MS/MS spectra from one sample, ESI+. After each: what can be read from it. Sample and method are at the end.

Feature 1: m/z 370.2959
(370.297 1.000) <C21H40NO4+ precursor>
(85.028 0.510) <C4H5O2+>
(311.221 0.116) <C18H31O4+ (C3H9N lost)>
(312.225 0.039)
(144.101 0.026) <C7H14NO2+>
(191.178 0.021)
(368.282 0.020)
(209.191 0.019)
(121.101 0.019)
(83.084 0.017)
(93.070 0.017)
(109.102 0.014)
(179.108 0.014)
(83.049 0.011)
(123.112 0.011)
(111.117 0.011)
(129.080 0.011)
(227.123 0.011)
-> CAR 14:1, C21H39NO4, [M+H]+; acylcarnitine by its class-specific fragments. Double-bond position and branching are not determined. Eluted at 4.4 min.

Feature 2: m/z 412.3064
(412.307 1.000) <C23H42NO5+ precursor>
(85.028 0.178) <C4H5O2+>
(121.102 0.131) <C9H13+>
(95.085 0.120) <C7H11+>
(144.103 0.086) <C7H14NO2+>
(93.070 0.056) <C7H9+>
(135.118 0.053) <C10H15+>
(81.068 0.042)
(149.131 0.041)
(109.103 0.040)
(209.193 0.038)
(145.052 0.032) <C9H7NO+•>
(107.085 0.031) <C8H11+>
(137.136 0.031)
(83.047 0.030)
(191.181 0.029)
(155.105 0.027)
(410.702 0.024)
-> acylcarnitine; CAR 16:2;O; C23H41NO5; [M+H]+. Eluted at 4.4 min.

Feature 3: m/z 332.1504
(149.060 1.000) <C9H9O2+ (C9H13NO3 lost)>
(105.034 0.390) <C7H5O+>
(133.105 0.058)
(277.213 0.053)
(79.053 0.049)
(123.043 0.040)
(151.063 0.035)
(84.046 0.035)
(105.071 0.032)
(194.084 0.031)
(199.065 0.031)
(213.118 0.031)
(81.072 0.030)
(248.180 0.030)
(256.120 0.030)
(100.969 0.028)
(199.033 0.028)
(235.206 0.028)
-> The ion is C18H22NO5+. Eluted at 4.4 min.

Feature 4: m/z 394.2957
(85.028 1.000) <C4H5O2+>
(394.295 0.957) <C23H40NO4+ precursor>
(392.281 0.677)
(333.207 0.333)
(133.101 0.140) <C10H13+>
(203.180 0.101) <C15H23+ (C8H17NO4 lost)>
(119.085 0.098)
(144.105 0.089)
(231.173 0.087)
(91.054 0.082) <C7H7+>
(81.069 0.077) <C6H9+>
(183.066 0.066) <C9H11O4+>
(334.205 0.057)
(191.182 0.052)
(93.068 0.051)
(107.086 0.045) <C8H11+>
(95.086 0.042) <C7H11+>
(121.103 0.042)
-> The ion is C23H40NO4+. Eluted at 4.4 min.

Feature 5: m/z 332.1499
(149.060 1.000) <C9H9O2+ (C9H13NO3 lost)>
(105.034 0.351) <C7H5O+>
(150.062 0.135)
(277.215 0.075)
(153.131 0.062)
(195.133 0.062)
(130.082 0.061)
(295.225 0.053)
(275.030 0.049)
(181.048 0.046)
(103.054 0.043) <C8H7+>
(115.077 0.043)
(167.064 0.043)
(97.062 0.041)
(182.125 0.041)
(109.103 0.040)
(284.147 0.040)
(130.047 0.039)
-> The ion is C18H22NO5+. Eluted at 4.4 min.

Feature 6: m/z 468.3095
(184.073 1.000) <C5H15NO4P+>
(468.309 0.869) <C22H47NO7P+ precursor>
(104.107 0.677) <C5H14NO+>
(124.999 0.193) <C2H6O4P+>
(86.096 0.178) <C5H12N+>
(450.300 0.100) <C22H45NO6P+ (H2O lost)>
(185.078 0.085)
(451.305 0.041)
(105.109 0.035)
(166.063 0.032)
(85.101 0.025)
(449.262 0.024)
(261.110 0.021)
-> lysophosphatidylcholine; LPC 14:0; C22H46NO7P; [M+H]+. Branching and the place of the chain on the backbone are not determined. Eluted at 4.5 min.

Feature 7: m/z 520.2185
(149.060 1.000) <C9H9O2+>
(105.033 0.190) <C7H5O+>
(193.087 0.129)
(184.075 0.106) <C12H10NO+>
(150.064 0.071)
(293.102 0.062) <C15H17O6+>
(337.130 0.047) <C17H21O7+ (C9H13NO3 lost)>
(99.043 0.046) <C5H7O2+>
(338.133 0.023)
-> C26H34NO10+; most likely C26H30O10 as [M+NH4]+. No structure assigned. Class: Benzene and substituted derivatives. Eluted at 4.8 min.
Structure candidates for C26H30O10 [M+NH4]+, most likely first: O=C(CCC(=O)OCCOCCOC(=O)c1ccccc1)OCCOCCOC(=O)c1ccccc1 (in silico) 0.23; something else 0.77

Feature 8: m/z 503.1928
(149.060 1.000) <C9H9O2+>
(105.033 0.187) <C7H5O+>
(193.087 0.119) <C11H13O3+>
(150.064 0.085)
(99.044 0.067) <C5H7O2+>
(337.126 0.046)
(106.037 0.033)
(194.091 0.023)
-> C26H31O10+; most likely C26H30O10 as [M+H]+. No structure assigned. Class: Benzene and substituted derivatives. Eluted at 4.8 min.
Structure candidates for C26H30O10 [M+H]+, most likely first: O=C(CCC(=O)OCCOCCOC(=O)c1ccccc1)OCCOCCOC(=O)c1ccccc1 (in silico) 0.22; something else 0.78

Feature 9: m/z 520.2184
(149.060 1.000) <C9H9O2+>
(193.088 0.258) <C14H11N+•>
(105.032 0.197)
(293.103 0.168) <C15H17O6+>
(184.076 0.128) <C12H10NO+>
(337.132 0.104) <C20H19NO4+•>
(150.063 0.086)
(99.044 0.048) <C5H7O2+>
(517.301 0.029)
(151.068 0.027)
(106.034 0.026)
(261.114 0.021)
-> The ion is C26H34NO10+. Eluted at 4.9 min.

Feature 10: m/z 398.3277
(398.328 1.000) <C23H44NO4+ precursor>
(85.028 0.417) <C4H5O2+>
(339.255 0.092)
(95.086 0.027) <C7H11+>
(86.031 0.026)
(237.222 0.023) <C16H29O+ (C7H15NO3 lost)>
(219.212 0.022)
(144.103 0.018)
(269.175 0.015)
(97.103 0.014)
(340.256 0.012)
(149.131 0.012)
(121.100 0.010)
(255.160 0.010)
(283.192 0.009)
(81.070 0.008)
(109.104 0.008)
-> Fragments are those of a acylcarnitine. Mass fits CAR 16:1, C23H43NO4, as [M+H]+. Double-bond position and branching are not determined. Eluted at 4.9 min.

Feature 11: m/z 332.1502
(149.060 1.000) <C9H9O2+ (*CCOC(=O)c1ccccc1)>
(105.033 0.237) <C7H5O+ benzoyl>
(150.062 0.117)
(163.075 0.049) <C10H11O2+ (C8H11NO3 lost)>
(164.079 0.030)
(119.051 0.026)
-> C18H18O5, seen as [M+NH4]+; assigned to Diethylene glycol dibenzoate, O=C(OCCOCCOC(=O)c1ccccc1)c1ccccc1. Eluted at 5.1 min.
Structure candidates for C18H18O5 [M+NH4]+, most likely first: Diethylene glycol dibenzoate, O=C(OCCOCCOC(=O)c1ccccc1)c1ccccc1 0.94; something else 0.06

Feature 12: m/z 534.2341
(149.060 1.000) <C9H9O2+>
(105.033 0.168) <C7H5O+>
(193.086 0.160) <C11H13O3+>
(150.064 0.090)
(307.120 0.066)
(351.143 0.041) <C18H23O7+ (C9H13NO3 lost)>
(113.058 0.022)
-> C27H36NO10+; most likely C27H32O10 as [M+NH4]+. No structure assigned. Class: Benzene and substituted derivatives. Eluted at 5.1 min.
Structure candidates for C27H32O10 [M+NH4]+, most likely first: O=C(CCCC(=O)OCCOCCOC(=O)c1ccccc1)OCCOCCOC(=O)c1ccccc1 (in silico) 0.20; something else 0.80

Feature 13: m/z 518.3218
(104.107 1.000) <C5H14NO+>
(459.249 0.439) <C21H41NaO7P+ (C3H9N lost)>
(518.321 0.430) <C24H50NNaO7P+ precursor>
(515.314 0.178)
(460.250 0.163)
(86.096 0.133) <C5H12N+>
(515.813 0.099)
(105.110 0.082)
(485.778 0.077)
(162.948 0.070)
(313.276 0.067)
(516.312 0.043)
(184.075 0.042)
(478.336 0.040)
(146.985 0.039) <C4H4O4P+>
(125.000 0.036)
(180.956 0.036)
(136.933 0.032)
-> Level 3: C24H50NO7P | [M+Na]+ | LPC 16:0 or isomer. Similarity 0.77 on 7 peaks. Eluted at 5.2 min.

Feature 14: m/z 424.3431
(424.343 1.000) <C25H46NO4+ precursor>
(85.028 0.463) <C4H5O2+>
(144.101 0.041) <C7H14NO2+>
(104.105 0.036)
(184.074 0.035)
(263.230 0.029)
(81.069 0.027)
(91.053 0.025)
(105.072 0.024)
(86.030 0.024)
(95.085 0.022) <C7H11+>
(162.947 0.022)
(86.096 0.021) <C5H12N+>
(228.022 0.019)
(313.273 0.019) <C19H37O3+ (C6H9NO lost)>
(133.104 0.018)
(160.994 0.018)
(414.743 0.016)
-> The ion is C25H46NO4+. Class: Fatty Acyls. Eluted at 5.2 min.

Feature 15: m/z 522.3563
(184.074 1.000) <C5H15NO4P+>
(522.355 0.672) <C26H53NO7P+ precursor>
(104.107 0.571) <C5H14NO+>
(125.000 0.257) <C2H6O4P+>
(86.095 0.203)
(504.348 0.087)
(185.076 0.074)
(339.293 0.035)
(98.983 0.026)
(505.349 0.025)
(166.063 0.023)
-> Lipid: LPC 18:1 (C26H52NO7P, [M+H]+). The chain is known only by its carbons and double bonds. Eluted at 5.3 min.

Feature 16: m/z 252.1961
(252.197 1.000) <C15H26NO2+ precursor>
(150.127 0.213) <C10H16N+ (C5H10O2 lost)>
(206.192 0.195)
(164.144 0.121) <C11H18N+ (C4H8O2 lost)>
(94.064 0.089) <C6H8N+ (C9H18O2 lost)>
(80.050 0.081) <C5H6N+ (C10H20O2 lost)>
(136.112 0.045) <C9H14N+ (C6H12O2 lost)>
(138.129 0.036) <C9H16N+ (C6H10O2 lost)>
(120.080 0.025) <C8H10N+ (C7H16O2 lost)>
(207.197 0.025)
(182.121 0.024)
(151.136 0.024)
(178.889 0.021)
(111.082 0.018)
(108.083 0.017)
(153.062 0.017)
(93.059 0.017)
(106.063 0.016)
-> The ion is C15H26NO2+. Eluted at 5.3 min.

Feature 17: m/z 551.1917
(149.060 1.000) <C9H9O2+>
(105.033 0.344) <C7H5O+>
(193.086 0.160) <C11H13O3+>
(150.063 0.090)
(106.036 0.029)
(548.390 0.028)
(549.342 0.025)
-> The ion is C30H31O10+. Eluted at 5.4 min.

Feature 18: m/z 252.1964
(252.197 1.000) <C15H26NO2+ precursor>
(150.129 0.203) <C10H16N+ (C5H10O2 lost)>
(206.190 0.196) <C14H24N+ (CH2O2 lost)>
(136.112 0.168) <C9H14N+ (C6H12O2 lost)>
(105.032 0.103)
(80.049 0.085) <C5H6N+ (C10H20O2 lost)>
(94.064 0.074) <C6H8N+ (C9H18O2 lost)>
(209.065 0.054)
(207.192 0.053)
(165.149 0.049)
(151.135 0.047)
(164.143 0.046) <C11H18N+ (C4H8O2 lost)>
(77.040 0.045)
(235.106 0.039)
(83.085 0.034) <C6H11+ (C9H15NO2 lost)>
(93.063 0.034)
(106.067 0.032)
(233.125 0.032)
-> The ion is C15H26NO2+. Eluted at 5.4 min.

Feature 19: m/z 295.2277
(179.143 1.000) <C12H19O+ (C6H12O2 lost)>
(135.119 0.427)
(93.070 0.343) <C7H9+>
(107.086 0.325) <C8H11+ (C10H20O3 lost)>
(79.054 0.314) <C6H7+>
(119.084 0.284)
(151.113 0.281)
(277.213 0.276)
(197.012 0.164)
(95.048 0.154) <C6H7O+>
(105.034 0.143) <C7H5O+ (C11H26O2 lost)>
(97.063 0.122)
(81.067 0.117)
(133.101 0.116) <C10H13+ (C8H18O3 lost)>
(91.052 0.113)
(109.102 0.112) <C8H13+ (C10H18O3 lost)>
(105.069 0.108) <C8H9+ (C10H22O3 lost)>
(180.146 0.102)
-> C18H31O3+; most likely C18H30O3 as [M+H]+. No structure assigned. Eluted at 5.4 min.

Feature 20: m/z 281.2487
(95.085 1.000) <C7H11+ (C11H22O2 lost)>
(83.086 0.877) <C6H11+ (C12H22O2 lost)>
(97.102 0.875) <C7H13+ (C11H20O2 lost)>
(263.238 0.826) <C18H31O+ (H2O lost)>
(245.228 0.702) <C18H29+ (2 H2O lost)>
(111.116 0.672) <C8H15+ (C10H18O2 lost)>
(81.069 0.654) <C6H9+>
(161.134 0.540)
(121.099 0.500)
(135.119 0.498)
(165.129 0.413)
(125.134 0.411)
(123.116 0.385) <C9H15+ (C9H18O2 lost)>
(97.066 0.377) <C6H9O+ (C12H24O lost)>
(125.100 0.342)
(133.103 0.261)
(163.147 0.249) <C12H19+ (C6H14O2 lost)>
(93.069 0.243)
-> The ion is C18H33O2+. Class: Fatty Acyls. Eluted at 5.5 min.

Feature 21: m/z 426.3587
(426.359 1.000) <C25H48NO4+ precursor>
(85.028 0.404) <C4H5O2+>
(367.285 0.048) <C22H39O4+ (C3H9N lost)>
(265.252 0.022) <C18H33O+ (C7H15NO3 lost)>
(144.103 0.020)
(424.279 0.020)
(337.202 0.018)
(89.057 0.017)
(85.102 0.016) <C6H13+>
(86.031 0.015)
(83.084 0.013)
(255.163 0.013)
(424.766 0.013)
(177.114 0.012)
(95.084 0.011)
(283.194 0.011)
(368.289 0.010)
(135.119 0.010)
-> Fragments are those of a acylcarnitine. Mass fits CAR 18:1, C25H47NO4, as [M+H]+. Eluted at 5.5 min.

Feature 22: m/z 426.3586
(426.360 1.000) <C25H48NO4+ precursor>
(85.028 0.326) <C4H5O2+>
(367.285 0.047) <C22H39O4+ (C3H9N lost)>
(424.271 0.036)
(89.059 0.030)
(85.102 0.021) <C6H13+>
(144.102 0.021) <C7H14NO2+>
(86.031 0.016)
(337.208 0.014)
(133.083 0.014)
(311.221 0.013)
(269.176 0.012)
(368.291 0.011)
(255.157 0.010)
(407.333 0.010)
(93.068 0.010)
(124.085 0.010)
(157.049 0.009)
-> Level 3: CAR 18:1 | C25H47NO4 | [M+H]+. The chain is known only by its carbons and double bonds. Eluted at 5.5 min.

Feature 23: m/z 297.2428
(169.123 1.000) <C10H17O2+ (C8H16O lost)>
(95.085 0.561) <C7H11+>
(127.113 0.454) <C8H15O+ (C10H18O2 lost)>
(109.102 0.447) <C8H13+ (C10H20O3 lost)>
(81.070 0.419) <C6H9+>
(279.230 0.366)
(135.117 0.297) <C10H15+ (C8H18O3 lost)>
(297.240 0.282) <C18H33O3+ precursor>
(280.235 0.269)
(123.117 0.245) <C9H15+ (C9H18O3 lost)>
(93.070 0.188) <C7H9+>
(155.143 0.172) <C10H19O+ (C8H14O2 lost)>
(153.129 0.151)
(107.086 0.131) <C8H11+ (C10H22O3 lost)>
(137.133 0.119) <C10H17+ (C8H16O3 lost)>
(83.049 0.097) <C5H7O+>
(96.090 0.097)
(251.232 0.095)
-> The ion is C18H33O3+. Eluted at 5.7 min.

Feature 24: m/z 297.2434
(169.123 1.000) <C10H17O2+ (C8H16O lost)>
(279.232 0.470) <C18H31O2+ (H2O lost)>
(95.085 0.413) <C7H11+>
(81.069 0.335) <C6H9+>
(109.101 0.332) <C8H13+ (C10H20O3 lost)>
(123.117 0.250) <C9H15+ (C9H18O3 lost)>
(127.112 0.229) <C8H15O+ (C10H18O2 lost)>
(155.144 0.142) <C10H19O+ (C8H14O2 lost)>
(137.133 0.134) <C10H17+ (C8H16O3 lost)>
(170.126 0.130)
(153.127 0.114) <C10H17O+ (C8H16O2 lost)>
(297.243 0.109) <C18H33O3+ precursor>
(135.117 0.106) <C10H15+ (C8H18O3 lost)>
(280.238 0.105)
(251.237 0.080) <C17H31O+ (CH2O2 lost)>
(261.224 0.078)
(183.139 0.074)
(149.131 0.064)
-> The ion is C18H33O3+. Eluted at 5.7 min.

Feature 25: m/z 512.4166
(89.059 1.000) <C4H9O2+>
(133.086 0.878) <C6H13O3+>
(177.113 0.549) <C8H17O4+>
(339.295 0.490)
(495.398 0.450)
(85.101 0.363) <C6H13+>
(327.200 0.319) <C14H31O8+ (C12H27N lost)>
(221.142 0.250) <C13H19NO2+•>
(169.194 0.244)
(496.391 0.214)
(257.247 0.146) <C16H33O2+>
(166.091 0.131)
(301.276 0.115)
(328.206 0.111)
(83.087 0.105) <C6H11+>
(102.066 0.103)
(340.283 0.102)
(98.985 0.089)
-> The ion is C26H58NO8+. Class: Organooxygen compounds. Eluted at 5.8 min.

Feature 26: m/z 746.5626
(746.567 1.000) <C37H80NO13+ precursor>
(133.086 0.558) <C6H13O3+>
(729.542 0.502)
(89.059 0.468) <C4H9O2+>
(177.113 0.365) <C8H17O4+>
(315.290 0.231) <C19H39O3+>
(730.548 0.228)
(483.367 0.170)
(85.100 0.149) <C6H13+>
(221.140 0.099) <C13H19NO2+•>
(353.220 0.092) <C19H31NO5+•>
(731.540 0.081)
(743.451 0.078)
(484.378 0.076)
(271.267 0.072)
(131.069 0.069)
(265.164 0.066) <C12H25O6+>
(309.193 0.066) <C17H27NO4+•>
-> C37H80NO13+; most likely C37H76O13 as [M+NH4]+. No structure assigned. Class: Organooxygen compounds. Eluted at 5.8 min.
Structure candidates for C37H76O13 [M+NH4]+, most likely first: CCCCCCCCCCCCCOCCOCCOCCOCCOCCOCCOCCOCCOCCOCCOCCOCCO 0.34; CC(C)CCCCCCCCCCOCCOCCOCCOCCOCCOCCOCCOCCOCCOCCOCCOCCO 0.06; something else 0.60

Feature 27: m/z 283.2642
(247.243 1.000) <C18H31+ (2 H2O lost)>
(85.101 0.878) <C6H13+ (C12H22O2 lost)>
(97.101 0.758) <C7H13+ (C11H22O2 lost)>
(135.116 0.737) <C10H15+ (C8H20O2 lost)>
(121.101 0.603) <C9H13+ (C9H22O2 lost)>
(265.253 0.592) <C18H33O+ (H2O lost)>
(83.085 0.554) <C6H11+>
(139.112 0.531) <C9H15O+ (C9H20O lost)>
(95.085 0.476) <C7H11+ (C11H24O2 lost)>
(153.128 0.453) <C10H17O+ (C8H18O lost)>
(149.132 0.425) <C11H17+ (C7H18O2 lost)>
(93.070 0.413) <C7H9+ (C11H26O2 lost)>
(81.069 0.412) <C6H9+>
(163.150 0.363)
(167.144 0.358)
(111.117 0.345) <C8H15+ (C10H20O2 lost)>
(125.095 0.313)
(107.084 0.300)
-> The ion is C18H35O2+. Eluted at 5.8 min.

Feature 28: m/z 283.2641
(247.243 1.000) <C18H31+ (2 H2O lost)>
(83.085 0.831) <C6H11+>
(85.101 0.714) <C6H13+ (C12H22O2 lost)>
(135.118 0.710) <C10H15+ (C8H20O2 lost)>
(149.134 0.700)
(265.254 0.695) <C18H33O+ (H2O lost)>
(95.085 0.650) <C7H11+ (C11H24O2 lost)>
(97.101 0.644) <C7H13+ (C11H22O2 lost)>
(121.101 0.641) <C9H13+ (C9H22O2 lost)>
(81.069 0.541) <C6H9+>
(163.149 0.498)
(139.112 0.489) <C9H15O+ (C9H20O lost)>
(153.127 0.458) <C10H17O+ (C8H18O lost)>
(109.101 0.419) <C8H13+ (C10H22O2 lost)>
(125.096 0.417) <C8H13O+ (C10H22O lost)>
(97.065 0.415) <C6H9O+ (C12H26O lost)>
(111.117 0.376) <C8H15+ (C10H20O2 lost)>
(167.144 0.366) <C11H19O+ (C7H16O lost)>
-> The ion is C18H35O2+. Possibly formed in the source. Eluted at 5.9 min.

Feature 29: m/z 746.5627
(746.563 1.000) <C37H80NO13+ precursor>
(133.086 0.400) <C6H13O3+>
(729.538 0.374) <C37H77O13+ (NH3 lost)>
(89.059 0.335) <C4H9O2+>
(730.539 0.173)
(177.112 0.172) <C8H17O4+>
(85.100 0.099) <C6H13+>
(221.139 0.096) <C10H21O5+>
(117.091 0.079) <C6H13O2+>
(315.293 0.075) <C22H37N+•>
(99.116 0.072) <C7H15+>
(547.333 0.072) <C24H51O13+ (C13H29N lost)>
(265.168 0.064) <C15H23NO3+•>
(271.266 0.061)
(113.132 0.058) <C8H17+>
(183.211 0.043) <C13H27+>
(87.044 0.040) <C4H7O2+>
(127.149 0.038) <C9H19+>
-> C37H80NO13+; most likely C37H76O13 as [M+NH4]+. No structure assigned. Class: Organooxygen compounds. Eluted at 5.9 min.
Structure candidates for C37H76O13 [M+NH4]+, most likely first: CCCCCCCCCCCCCOCCOCCOCCOCCOCCOCCOCCOCCOCCOCCOCCOCCO 0.34; CC(C)CCCCCCCCCCOCCOCCOCCOCCOCCOCCOCCOCCOCCOCCOCCOCCO 0.06; something else 0.60

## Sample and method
Species: Homo sapiens
Acquired on: maXis
Preparation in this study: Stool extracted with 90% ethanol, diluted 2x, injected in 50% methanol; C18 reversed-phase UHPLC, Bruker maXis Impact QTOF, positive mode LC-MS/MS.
Treatment: antibiotic use: <1 month
Clinical group: rotavirus vaccine responder
Material: stool
Extract: 90% ethanol
Cesarean delivery: No
Title: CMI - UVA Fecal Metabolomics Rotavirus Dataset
Keywords: CMI, GNPS, Fecal, Metabolomics
